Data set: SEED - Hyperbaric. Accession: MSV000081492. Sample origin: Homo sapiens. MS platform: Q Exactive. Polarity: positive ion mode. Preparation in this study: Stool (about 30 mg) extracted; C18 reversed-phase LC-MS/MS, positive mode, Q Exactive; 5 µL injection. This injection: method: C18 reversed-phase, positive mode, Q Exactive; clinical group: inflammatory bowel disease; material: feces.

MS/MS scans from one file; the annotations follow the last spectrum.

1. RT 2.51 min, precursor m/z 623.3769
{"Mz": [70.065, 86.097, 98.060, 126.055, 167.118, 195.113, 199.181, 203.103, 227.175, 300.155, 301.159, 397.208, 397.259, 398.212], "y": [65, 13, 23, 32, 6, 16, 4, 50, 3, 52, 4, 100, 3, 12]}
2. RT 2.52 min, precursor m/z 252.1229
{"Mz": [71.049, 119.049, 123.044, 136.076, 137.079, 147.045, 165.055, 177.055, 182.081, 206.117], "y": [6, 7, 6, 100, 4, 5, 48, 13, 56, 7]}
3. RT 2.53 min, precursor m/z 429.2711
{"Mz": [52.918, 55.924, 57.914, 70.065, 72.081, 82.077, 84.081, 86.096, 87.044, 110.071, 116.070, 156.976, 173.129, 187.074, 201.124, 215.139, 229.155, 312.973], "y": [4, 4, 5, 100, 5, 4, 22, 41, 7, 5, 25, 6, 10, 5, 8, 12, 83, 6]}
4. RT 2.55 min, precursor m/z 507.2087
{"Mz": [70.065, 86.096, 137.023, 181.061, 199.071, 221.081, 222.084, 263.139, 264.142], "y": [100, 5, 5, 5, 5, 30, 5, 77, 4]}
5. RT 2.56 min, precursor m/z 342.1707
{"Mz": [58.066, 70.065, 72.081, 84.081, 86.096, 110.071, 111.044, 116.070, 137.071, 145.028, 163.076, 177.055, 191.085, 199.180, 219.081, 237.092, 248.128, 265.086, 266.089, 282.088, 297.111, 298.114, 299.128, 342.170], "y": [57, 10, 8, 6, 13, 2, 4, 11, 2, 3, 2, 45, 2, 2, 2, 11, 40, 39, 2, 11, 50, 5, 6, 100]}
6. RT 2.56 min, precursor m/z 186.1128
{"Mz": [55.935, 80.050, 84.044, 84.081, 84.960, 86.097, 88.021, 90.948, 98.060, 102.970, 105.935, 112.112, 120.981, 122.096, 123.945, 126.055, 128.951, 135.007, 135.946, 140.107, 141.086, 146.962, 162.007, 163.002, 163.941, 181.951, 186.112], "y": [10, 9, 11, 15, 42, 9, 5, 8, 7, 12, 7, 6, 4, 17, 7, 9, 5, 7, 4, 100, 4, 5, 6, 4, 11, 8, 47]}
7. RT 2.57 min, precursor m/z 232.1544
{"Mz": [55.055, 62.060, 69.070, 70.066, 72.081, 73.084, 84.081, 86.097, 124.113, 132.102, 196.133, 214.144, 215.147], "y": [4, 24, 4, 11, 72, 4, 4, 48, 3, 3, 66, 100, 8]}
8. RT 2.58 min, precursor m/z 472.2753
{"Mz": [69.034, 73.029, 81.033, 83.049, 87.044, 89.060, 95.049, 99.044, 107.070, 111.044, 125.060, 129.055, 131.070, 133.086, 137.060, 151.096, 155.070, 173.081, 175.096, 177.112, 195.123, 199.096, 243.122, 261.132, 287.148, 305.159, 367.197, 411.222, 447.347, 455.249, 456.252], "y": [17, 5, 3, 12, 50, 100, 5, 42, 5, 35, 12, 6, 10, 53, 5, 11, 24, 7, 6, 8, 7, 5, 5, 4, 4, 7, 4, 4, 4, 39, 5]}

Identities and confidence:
1 (623.3769): Ion C30H51N6O8+, likely [M+H]+ of C30H50N6O8; structure open. Likely class: Polypeptides.
Peak assignments: 70.065 C4H8N+ | 86.097 C5H12N+ | 98.060 C5H8NO+ | 126.055 C6H8NO2+ | 167.118 C9H15N2O+ | 195.113 C10H15N2O2+ | 203.103 C8H15N2O4+ | 300.155 C13H22N3O5+ | 397.208 C18H29N4O6+
2 (252.1229): Putatively Tyr-C4:0 (C13H17NO4, [M+H]+): CCCC(=O)NC(Cc1ccc(O)cc1)C(=O)O.
Peak assignments: 71.049 C4H7O+ | 119.049 C8H7O+ | 123.044 C7H7O2+ | 136.076 C8H10NO+ tyrosine immonium | 147.045 C9H7O2+ | 165.055 C9H9O3+ | 182.081 C9H12NO3+ | 206.117 C12H16NO2+
3 (429.2711): Ion C20H37N4O6+, likely [M+H]+ of C20H36N4O6; structure open. (p = 0.96).
Peak assignments: 70.065 C4H8N+ | 72.081 C4H10N+ | 84.081 C5H10N+ | 86.096 C5H12N+ | 87.044 C4H7O2+ | 110.071 C5H8N3+ | 116.070 C5H10NO2+ | 173.129 C8H17N2O2+ | 201.124 C9H17N2O3+ | 215.139 C10H19N2O3+ | 229.155 C11H21N2O3+
Candidates for C20H36N4O6 [M+H]+, with the chance of each: CCC(C)C(NC(=O)C1CCCN1C(=O)C(NC(=O)C(N)C(C)O)C(C)C)C(=O)O (in silico) 9% | CC(C)CC(NC(=O)C1CCCN1C(=O)C(NC(=O)C(N)C(C)O)C(C)C)C(=O)O (in silico) 3% | not listed 88%
4 (507.2087): The ion is C23H31N4O9+. Likely class: Polypeptides.
Peak assignments: 70.065 C4H8N+ | 86.096 C5H12N+ | 137.023 C7H5O3+ | 181.061 C8H9N2O3+ | 199.071 C8H11N2O4+ | 221.081 C12H13O4+ | 263.139 C14H19N2O3+
5 (342.1707): Ion C20H24NO4+, likely [M]+ of C20H24NO4; structure open. (p = 0.93).
Peak assignments: 58.066 C3H8N+ | 70.065 C4H8N+ | 72.081 C4H10N+ | 84.081 C5H10N+ | 86.096 C5H12N+ | 111.044 C6H7O2+ | 116.070 C5H10NO2+ | 145.028 C9H5O2+ | 177.055 C10H9O3+ | 237.092 C16H13O2+ | 248.128 C14H18NO3+ | 265.086 C17H13O3+ | 282.088 C17H14O4+• | 297.111 C18H17O4+ | 299.128 C18H19O4+ | 342.170 precursor
Candidates, with the chance of each: COc1cc2c(cc1O)CC1c3c(cc(O)c(OC)c3-2)CC[N+]1(C)C as [M]+ 10% | Magnoflorine, COc1cc2c3c(c1[O-])-c1c(ccc(OC)c1O)CC3[N+](C)(C)CC2 as [M+H]+ 4% | COc1ccc2c(c1O)-c1c(OC)c(O)cc3c1C(C2)[N+](C)(C)CC3 as [M]+ 3% | not listed 83%
6 (186.1128): The ion is C9H16NO3+.
Peak assignments: 80.050 C5H6N+ | 84.044 C4H6NO+ | 84.081 C5H10N+ | 86.097 C5H12N+ | 98.060 C5H8NO+ | 112.112 C7H14N+ | 122.096 C8H12N+ | 126.055 C6H8NO2+ | 140.107 C8H14NO+ | 186.112 precursor
7 (232.1544): The ion is C11H22NO4+.
Peak assignments: 62.060 C2H8NO+ | 70.066 C4H8N+ | 72.081 C4H10N+ | 84.081 C5H10N+ | 86.097 C5H12N+ | 196.133 C11H18NO2+ | 214.144 C11H20NO3+
8 (472.2753): Ion C20H42NO11+, likely [M+NH4]+ of C20H38O11; structure open. (p = 0.97).
Peak assignments: 69.034 C4H5O+ | 73.029 C3H5O2+ | 83.049 C5H7O+ | 87.044 C4H7O2+ | 89.060 C4H9O2+ | 95.049 C6H7O+ | 99.044 C5H7O2+ | 107.070 C4H11O3+ | 111.044 C6H7O2+ | 125.060 C7H9O2+ | 129.055 C6H9O3+ | 131.070 C6H11O3+ | 133.086 C6H13O3+ | 137.060 C8H9O2+ | 151.096 C6H15O4+ | 155.070 C8H11O3+ | 173.081 C8H13O4+ | 175.096 C8H15O4+ | 177.112 C8H17O4+ | 195.123 C8H19O5+ | 199.096 C10H15O4+ | 243.122 C12H19O5+ | 455.249 C20H39O11+
Candidates for C20H38O11 [M+NH4]+, with the chance of each: OCCOCCOCCOCCOC1COC2C(OCCOCCOCCO)COC12 (in silico) 12% | OCCOCCOCCOCCOC=COC=COCCOCCOCCOCCO (in silico) 3% | not listed 85%
